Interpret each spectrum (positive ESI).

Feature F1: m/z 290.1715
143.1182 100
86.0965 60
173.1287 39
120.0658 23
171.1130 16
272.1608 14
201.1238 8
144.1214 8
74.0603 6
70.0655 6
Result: C12H24N3O5+; most likely C12H23N3O5 as [M+H]+. No structure assigned. Class: Carboxylic acids and derivatives. Estimated probability 0.96. Eluted at 0.6 min.
Candidates for C12H23N3O5 [M+H]+, with the chance of each: Leu-Ser-Ala, CC(C)CC(N)C(=O)NC(CO)C(=O)NC(C)C(=O)O (8%); Ser-Leu-Ala, CC(C)CC(NC(=O)C(N)CO)C(=O)NC(C)C(=O)O (7%); Gly-Leu-Thr, CC(C)CC(NC(=O)CN)C(=O)NC(C(=O)O)C(C)O (6%); other (79%)
Annotated peaks: 272.1608 C12H22N3O4+ loss of H2O; 201.1238 C9H17N2O3+ loss of C3H7NO2; 173.1287 C8H17N2O2+; 171.1130 C8H15N2O2+; 143.1182 C7H15N2O+; 120.0658 C4H10NO3+; 86.0965 C5H12N+; 74.0603 C3H8NO+; 70.0655 C4H8N+

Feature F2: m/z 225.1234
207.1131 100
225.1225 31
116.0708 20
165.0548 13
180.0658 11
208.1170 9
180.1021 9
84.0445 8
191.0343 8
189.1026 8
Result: C11H17N2O3+; most likely C11H16N2O3 as [M+H]+. No structure assigned. Estimated probability 0.81. Eluted at 0.7 min.
Annotated peaks: 225.1225 C11H17N2O3+ (precursor); 207.1131 C11H15N2O2+ loss of H2O; 189.1026 C11H13N2O+ loss of 2 H2O; 180.1021 C10H14NO2+ loss of CH3NO; 180.0658 C9H10NO3+ loss of C2H7N; 165.0548 C9H9O3+ loss of C2H8N2; 116.0708 C5H10NO2+; 84.0445 C4H6NO+

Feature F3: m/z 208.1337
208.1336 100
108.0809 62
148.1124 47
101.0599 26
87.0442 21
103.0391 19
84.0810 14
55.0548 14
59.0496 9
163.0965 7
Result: Ion formula C12H18NO2+; adduct and structure open. Estimated probability 1.00. Eluted at 0.6 min.
Annotated peaks: 208.1336 C12H18NO2+ (precursor); 148.1124 C10H14N+ loss of C2H4O2; 108.0809 C7H10N+; 101.0599 C5H9O2+; 87.0442 C4H7O2+; 84.0810 C5H10N+; 59.0496 C3H7O+; 55.0548 C4H7+

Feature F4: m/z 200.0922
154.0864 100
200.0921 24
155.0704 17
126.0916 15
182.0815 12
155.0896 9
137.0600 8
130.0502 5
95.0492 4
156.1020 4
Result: Ion formula C9H14NO4+; adduct and structure open. Estimated probability 0.99. Eluted at 0.6 min.
Annotated peaks: 200.0921 C9H14NO4+ (precursor); 182.0815 C9H12NO3+ loss of H2O; 156.1020 C8H14NO2+ loss of CO2; 155.0704 C8H11O3+ loss of CH3NO; 154.0864 C8H12NO2+ loss of CH2O2; 137.0600 C8H9O2+ loss of CH5NO2; 130.0502 C5H8NO3+ loss of C4H6O; 126.0916 C7H12NO+ loss of C2H2O3; 95.0492 C6H7O+

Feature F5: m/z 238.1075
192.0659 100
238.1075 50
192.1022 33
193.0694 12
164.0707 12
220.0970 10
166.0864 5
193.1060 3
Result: C12H16NO4+; most likely C12H15NO4 as [M+H]+. No structure assigned. Estimated probability 0.89. Eluted at 0.8 min.
Annotated peaks: 238.1075 C12H16NO4+ (precursor); 220.0970 C12H14NO3+ loss of H2O; 192.1022 C11H14NO2+ loss of CH2O2; 192.0659 C10H10NO3+ loss of C2H6O; 166.0864 C9H12NO2+ loss of C3H4O2; 164.0707 C9H10NO2+ loss of C3H6O2

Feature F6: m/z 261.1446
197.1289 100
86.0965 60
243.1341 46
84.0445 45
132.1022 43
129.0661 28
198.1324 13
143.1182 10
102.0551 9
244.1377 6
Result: C11H21N2O5+; most likely C11H20N2O5 as [M+H]+. No structure assigned. Class: Carboxylic acids and derivatives. Estimated probability 0.99. Eluted at 0.6 min.
Candidates for C11H20N2O5 [M+H]+, with the chance of each: glutamylisoleucine, CCC(C)C(NC(=O)C(N)CCC(=O)O)C(=O)O (43%); Glu-Leu, CC(C)CC(NC(=O)C(N)CCC(=O)O)C(=O)O (3%); gamma-Glu-Ile, CCC(C)C(NC(=O)CCC(N)C(=O)O)C(=O)O (3%); other (51%)
Annotated peaks: 243.1341 C11H19N2O4+ loss of H2O; 197.1289 C10H17N2O2+ loss of CH2O2 + H2O; 143.1182 C7H15N2O+; 132.1022 C6H14NO2+; 129.0661 C5H9N2O2+; 102.0551 C4H8NO2+; 86.0965 C5H12N+; 84.0445 C4H6NO+

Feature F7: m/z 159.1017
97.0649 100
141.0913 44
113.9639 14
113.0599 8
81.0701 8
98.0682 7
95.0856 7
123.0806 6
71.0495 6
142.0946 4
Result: Ion formula C8H15O3+; adduct and structure open. Estimated probability 1.00. Eluted at 0.7 min.
Annotated peaks: 141.0913 C8H13O2+ loss of H2O; 123.0806 C8H11O+ loss of 2 H2O; 113.0599 C6H9O2+ loss of C2H6O; 97.0649 C6H9O+ loss of C2H6O2; 95.0856 C7H11+ loss of CH2O2 + H2O; 81.0701 C6H9+ loss of C2H6O3; 71.0495 C4H7O+ loss of C4H8O2

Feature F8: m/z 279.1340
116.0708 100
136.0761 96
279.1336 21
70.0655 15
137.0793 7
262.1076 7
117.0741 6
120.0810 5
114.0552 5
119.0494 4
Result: [M+H]+, C14H18N2O4, NC(Cc1ccc(O)cc1)C(=O)N1CCCC1C(=O)O, tyrosyl-proline [level 2]. Eluted at 0.7 min.
Annotated peaks: 279.1336 C14H19N2O4+ (precursor); 262.1076 C14H16NO4+ loss of NH3; 136.0761 C8H10NO+ tyrosine immonium; 120.0810 C8H10N+ phenylalanine immonium; 119.0494 C8H7O+; 116.0708 C5H10NO2+; 114.0552 C5H8NO2+; 70.0655 C4H8N+ pyrrolinium (proline/pyrrolidine immonium)

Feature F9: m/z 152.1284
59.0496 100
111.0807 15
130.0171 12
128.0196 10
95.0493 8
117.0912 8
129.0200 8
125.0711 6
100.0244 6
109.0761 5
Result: C6H18NO3+; most likely C6H14O3 as [M+NH4]+. No structure assigned. Class: Organooxygen compounds. Estimated probability 0.94. Eluted at 0.7 min.
Candidates for C6H14O3 [M+NH4]+, with the chance of each: poly(propylene glycol) macromolecule, CC(O)COC(C)CO (11%); 1,1'-oxydi-2-propanol, CC(O)COCC(C)O (7%); other (82%)
Annotated peaks: 117.0912 C6H13O2+ loss of H2O + NH3; 59.0496 C3H7O+ loss of C3H11NO2

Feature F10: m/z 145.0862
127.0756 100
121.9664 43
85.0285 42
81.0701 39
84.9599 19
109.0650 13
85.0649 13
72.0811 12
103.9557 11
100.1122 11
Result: C7H13O3+; most likely C7H12O3 as [M+H]+. No structure assigned. Estimated probability 0.95. Eluted at 0.7 min.
Annotated peaks: 127.0756 C7H11O2+ loss of H2O; 109.0650 C7H9O+ loss of 2 H2O; 85.0649 C5H9O+ loss of C2H4O2; 85.0285 C4H5O2+ loss of C3H8O; 81.0701 C6H9+ loss of CH2O2 + H2O

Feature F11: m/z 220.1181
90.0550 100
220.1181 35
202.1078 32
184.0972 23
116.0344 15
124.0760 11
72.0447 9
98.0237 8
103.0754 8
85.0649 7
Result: Level 2: pantothenic acid | C9H17NO5 | [M+H]+ | CC(C)(CO)C(O)C(=O)NCCC(=O)O. Eluted at 0.6 min.
Annotated peaks: 220.1181 C9H18NO5+ (precursor); 202.1078 C9H16NO4+ loss of H2O; 184.0972 C9H14NO3+ loss of 2 H2O; 124.0760 C7H10NO+ loss of C2H8O4; 116.0344 C4H6NO3+; 103.0754 C5H11O2+; 98.0237 C4H4NO2+; 90.0550 C3H8NO2+; 85.0649 C5H9O+; 72.0447 C3H6NO+

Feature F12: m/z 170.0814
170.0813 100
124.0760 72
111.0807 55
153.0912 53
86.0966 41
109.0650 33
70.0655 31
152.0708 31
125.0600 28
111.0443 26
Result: Ion formula C8H12NO3+; adduct and structure open. Estimated probability 0.99. Eluted at 0.7 min.
Annotated peaks: 170.0813 C8H12NO3+ (precursor); 152.0708 C8H10NO2+ loss of H2O; 125.0600 C7H9O2+ loss of CH3NO; 124.0760 C7H10NO+ loss of CH2O2; 111.0807 C7H11O+ loss of CHNO2; 111.0443 C6H7O2+ loss of C2H5NO; 109.0650 C7H9O+ loss of CH3NO2; 86.0966 C5H12N+ loss of C3O3; 70.0655 C4H8N+

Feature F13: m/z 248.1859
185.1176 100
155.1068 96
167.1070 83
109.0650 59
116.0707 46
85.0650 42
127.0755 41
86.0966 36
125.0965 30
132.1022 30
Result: Ion formula C12H26NO4+; adduct and structure open. Estimated probability 0.94. Eluted at 0.8 min.
Annotated peaks: 185.1176 C10H17O3+ loss of C2H9NO; 167.1070 C10H15O2+ loss of C2H11NO2; 155.1068 C9H15O2+ loss of C3H11NO2; 127.0755 C7H11O2+; 125.0965 C8H13O+; 109.0650 C7H9O+; 85.0650 C5H9O+

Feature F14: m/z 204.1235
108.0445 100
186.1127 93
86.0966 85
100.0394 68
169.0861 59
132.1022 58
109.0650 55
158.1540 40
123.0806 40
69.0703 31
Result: Ion formula C9H18NO4+; adduct and structure open. Estimated probability 0.99. Eluted at 0.7 min.
Annotated peaks: 186.1127 C9H16NO3+ loss of H2O; 169.0861 C9H13O3+ loss of H2O + NH3; 132.1022 C6H14NO2+ loss of C3H4O2; 123.0806 C8H11O+ loss of CH7NO3; 109.0650 C7H9O+ loss of C2H9NO3; 108.0445 C6H6NO+ loss of C3H12O3; 100.0394 C4H6NO2+; 86.0966 C5H12N+; 69.0703 C5H9+

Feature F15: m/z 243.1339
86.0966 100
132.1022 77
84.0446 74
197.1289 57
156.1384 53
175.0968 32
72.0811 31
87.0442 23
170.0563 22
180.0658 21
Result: Ion formula C11H19N2O4+; adduct and structure open. Estimated probability 1.00. Eluted at 0.7 min.
Annotated peaks: 197.1289 C10H17N2O2+ loss of CH2O2; 180.0658 C9H10NO3+ loss of C2H9NO; 175.0968 C8H15O4+ loss of C3H4N2; 156.1384 C9H18NO+ loss of C2HNO3; 132.1022 C6H14NO2+; 87.0442 C4H7O2+; 86.0966 C5H12N+; 84.0446 C4H6NO+; 72.0811 C4H10N+

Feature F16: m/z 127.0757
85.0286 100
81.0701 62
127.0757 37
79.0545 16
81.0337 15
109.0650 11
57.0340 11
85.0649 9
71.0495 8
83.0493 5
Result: Ion formula C7H11O2+; adduct and structure open. Estimated probability 1.00. Eluted at 0.7 min.
Annotated peaks: 127.0757 C7H11O2+ (precursor); 109.0650 C7H9O+ loss of H2O; 85.0649 C5H9O+ loss of C2H2O; 85.0286 C4H5O2+ loss of C3H6; 83.0493 C5H7O+ loss of C2H4O; 81.0701 C6H9+ loss of CH2O2; 81.0337 C5H5O+ loss of C2H6O; 79.0545 C6H7+ loss of CH4O2; 71.0495 C4H7O+ loss of C3H4O; 57.0340 C3H5O+ loss of C4H6O

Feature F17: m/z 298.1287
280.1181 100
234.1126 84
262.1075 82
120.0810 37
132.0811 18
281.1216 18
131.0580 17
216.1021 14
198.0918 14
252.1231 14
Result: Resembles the [M+H]+ spectrum of a known compound (O=CC(NC(Cc1ccccc1)C(=O)O)C(O)C(O)C(O)CO, m/z 328.1391); the precursor differs by -CH2O. Likely C14H19NO6, observed as [M+H]+. The link is tentative. Eluted at 0.6 min.
Annotated peaks: 280.1181 C14H18NO5+ loss of H2O; 262.1075 C14H16NO4+ loss of 2 H2O; 252.1231 C13H18NO4+ loss of CH2O2; 234.1126 C13H16NO3+ loss of CH2O2 + H2O; 216.1021 C13H14NO2+ loss of CH6O4; 198.0918 C13H12NO+; 132.0811 C9H10N+; 120.0810 C8H10N+

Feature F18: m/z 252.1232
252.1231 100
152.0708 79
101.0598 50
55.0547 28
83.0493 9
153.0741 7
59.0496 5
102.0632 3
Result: Ion formula C13H18NO4+; adduct and structure open. Estimated probability 1.00. Eluted at 0.6 min.
Annotated peaks: 252.1231 C13H18NO4+ (precursor); 152.0708 C8H10NO2+; 101.0598 C5H9O2+; 83.0493 C5H7O+; 59.0496 C3H7O+; 55.0547 C4H7+

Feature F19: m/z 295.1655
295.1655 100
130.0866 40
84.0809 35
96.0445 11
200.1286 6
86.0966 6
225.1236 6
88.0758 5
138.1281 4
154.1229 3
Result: Ion formula C15H23N2O4+; adduct and structure open. Class: Carboxylic acids and derivatives. Estimated probability 0.92. Eluted at 0.7 min.
Annotated peaks: 295.1655 C15H23N2O4+ (precursor); 225.1236 C11H17N2O3+ loss of C4H6O; 200.1286 C10H18NO3+ loss of C5H5NO; 154.1229 C9H16NO+; 138.1281 C9H16N+; 130.0866 C6H12NO2+; 96.0445 C5H6NO+; 88.0758 C4H10NO+; 86.0966 C5H12N+; 84.0809 C5H10N+

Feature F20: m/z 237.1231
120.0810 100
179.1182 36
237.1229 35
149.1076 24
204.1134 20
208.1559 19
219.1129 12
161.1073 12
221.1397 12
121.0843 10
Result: C12H17N2O3+; most likely C12H16N2O3 as [M+H]+. No structure assigned. Estimated probability 0.90. Eluted at 0.6 min.
Annotated peaks: 237.1229 C12H17N2O3+ (precursor); 219.1129 C12H15N2O2+ loss of H2O; 179.1182 C10H15N2O+ loss of C2H2O2; 161.1073 C10H13N2+ loss of C2H4O3; 149.1076 C9H13N2+ loss of C3H4O3; 120.0810 C8H10N+

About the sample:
Sample origin: Homo sapiens
Instrument: Q Exactive
Study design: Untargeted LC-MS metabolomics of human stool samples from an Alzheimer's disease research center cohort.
Sample metadata: material: stool
Data set: U19 Stanford ADRC Samples
MassIVE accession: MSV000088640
